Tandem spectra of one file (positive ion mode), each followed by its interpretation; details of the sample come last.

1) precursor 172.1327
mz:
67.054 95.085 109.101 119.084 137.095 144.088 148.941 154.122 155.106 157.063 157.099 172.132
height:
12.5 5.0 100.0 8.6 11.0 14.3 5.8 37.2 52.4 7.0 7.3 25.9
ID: Ion formula C9H18NO2+; adduct and structure open. Likely class: Lactones. Confidence 1.00. Retention time: 600 s.
Peaks: 172.132: C9H18NO2+ (precursor) | 155.106: C9H15O2+ (NH3 lost) | 154.122: C9H16NO+ (H2O lost) | 137.095: C9H13O+ (H2O + NH3 lost) | 119.084: C9H11+ (2 H2O + NH3 lost) | 109.101: C8H13+ (CH5NO2 lost) | 95.085: C7H11+ (C2H7NO2 lost) | 67.054: C5H7+

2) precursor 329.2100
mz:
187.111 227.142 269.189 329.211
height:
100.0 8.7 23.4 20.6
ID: Ion formula C21H29O3+; adduct and structure open. Likely class: Prenol lipids. Confidence 1.00. Retention time: 601 s.
Peaks: 329.211: C21H29O3+ (precursor) | 269.189: C19H25O+ (C2H4O2 lost) | 227.142: C16H19O+ | 187.111: C13H15O+

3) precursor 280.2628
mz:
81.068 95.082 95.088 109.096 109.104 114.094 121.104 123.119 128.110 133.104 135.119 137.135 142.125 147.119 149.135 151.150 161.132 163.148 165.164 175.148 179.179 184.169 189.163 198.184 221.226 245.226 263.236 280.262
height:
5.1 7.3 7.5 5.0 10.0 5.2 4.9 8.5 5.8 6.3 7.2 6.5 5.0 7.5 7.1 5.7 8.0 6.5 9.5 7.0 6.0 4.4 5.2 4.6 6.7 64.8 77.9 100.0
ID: Ion formula C18H34NO+; adduct and structure open. Confidence 0.99. Retention time: 611 s.
Peaks: 280.262: C18H34NO+ (precursor) | 263.236: C18H31O+ (NH3 lost) | 245.226: C18H29+ (H2O + NH3 lost) | 221.226: C16H29+ (C2H5NO lost) | 198.184: C12H24NO+ (C6H10 lost) | 184.169: C11H22NO+ (C7H12 lost) | 179.179: C13H23+ | 165.164: C12H21+ | 163.148: C12H19+

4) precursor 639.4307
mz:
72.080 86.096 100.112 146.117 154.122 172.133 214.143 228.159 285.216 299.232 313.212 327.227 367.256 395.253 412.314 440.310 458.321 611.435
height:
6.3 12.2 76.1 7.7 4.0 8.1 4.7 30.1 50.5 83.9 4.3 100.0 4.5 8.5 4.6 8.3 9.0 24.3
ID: Ion C33H59N4O8+, likely [M+H]+ of C33H58N4O8; structure open. Likely class: Peptidomimetics. Confidence 0.98. Retention time: 618 s.
Structure candidates for C33H58N4O8 [M+H]+, most likely first: Sporidesmolide-I, CC(C)CC1N=C(O)C(C(C)C)N=C(O)C(C(C)C)OC(=O)C(CC(C)C)N(C)C(=O)C(C(C)C)N=C(O)C(C(C)C)OC1=O (30%) | CC(C)CC1NC(=O)C(C(C)C)NC(=O)CC(C)COC(=O)C(CC(C)C)N(C)C(=O)C(C(C)C)NC(=O)C(C(C)C)OC1=O (15%) | none of these (55%)
Peaks: 611.435: C32H59N4O7+ (CO lost) | 458.321: C23H44N3O6+ | 440.310: C23H42N3O5+ | 395.253: C21H35N2O5+ | 327.227: C17H31N2O4+ | 313.212: C16H29N2O4+ | 299.232: C16H31N2O3+ | 285.216: C15H29N2O3+ | 228.159: C12H22NO3+ | 214.143: C11H20NO3+ | 172.133: C9H18NO2+ | 154.122: C9H16NO+ | 146.117: C7H16NO2+ | 100.112: C6H14N+ | 86.096: C5H12N+ | 72.080: C4H10N+

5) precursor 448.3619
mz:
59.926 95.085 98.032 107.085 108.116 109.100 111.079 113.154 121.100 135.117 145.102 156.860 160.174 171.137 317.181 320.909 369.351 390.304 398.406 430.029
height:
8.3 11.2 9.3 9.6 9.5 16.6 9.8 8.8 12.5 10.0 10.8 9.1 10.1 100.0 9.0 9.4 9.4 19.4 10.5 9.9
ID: Ion formula C24H50NO6+; adduct and structure open. Confidence 0.92. Retention time: 635 s.
Structure candidates for C24H46O6 [M+NH4]+, most likely first: Sorbitan stearate, CCCCCCCCCCCCCCCCCC(=O)OCC(O)C1OCC(O)C1O (12%) | none of these (88%)
Peaks: 171.137: C10H19O2+ | 135.117: C10H15+ | 121.100: C9H13+ | 111.079: C7H11O+ | 109.100: C8H13+ | 107.085: C8H11+ | 95.085: C7H11+

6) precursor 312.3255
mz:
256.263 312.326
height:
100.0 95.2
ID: Ion formula C20H42NO+; adduct and structure open. Confidence 0.99. Retention time: 672 s.
Structure candidates for C20H41NO [M+H]+, most likely first: N-tert-butylhexadecanamide, CCCCCCCCCCCCCCCC(=O)NC(C)(C)C (20%) | Palmitamide, N-isobutyl-, CCCCCCCCCCCCCCCC(=O)NCC(C)C (7%) | N-butylhexadecanamide, CCCCCCCCCCCCCCCC(=O)NCCCC (4%) | none of these (69%)
Peaks: 312.326: C20H42NO+ (precursor) | 256.263: C16H34NO+ (C4H8 lost)

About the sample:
Source given for the study: environmental samples
Acquired on: LTQ Orbitrap Elite
Setting: coastal air
Method: LC-MS/MS positive mode, LTQ Orbitrap Elite
Material: aerosol
Latitude and longitude as deposited: 32.63 N, 117.14 W
Title: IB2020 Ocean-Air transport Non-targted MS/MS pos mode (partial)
Keywords: Non-targted MS/MS, DOM, Aerosols, Anthropogenic pollution
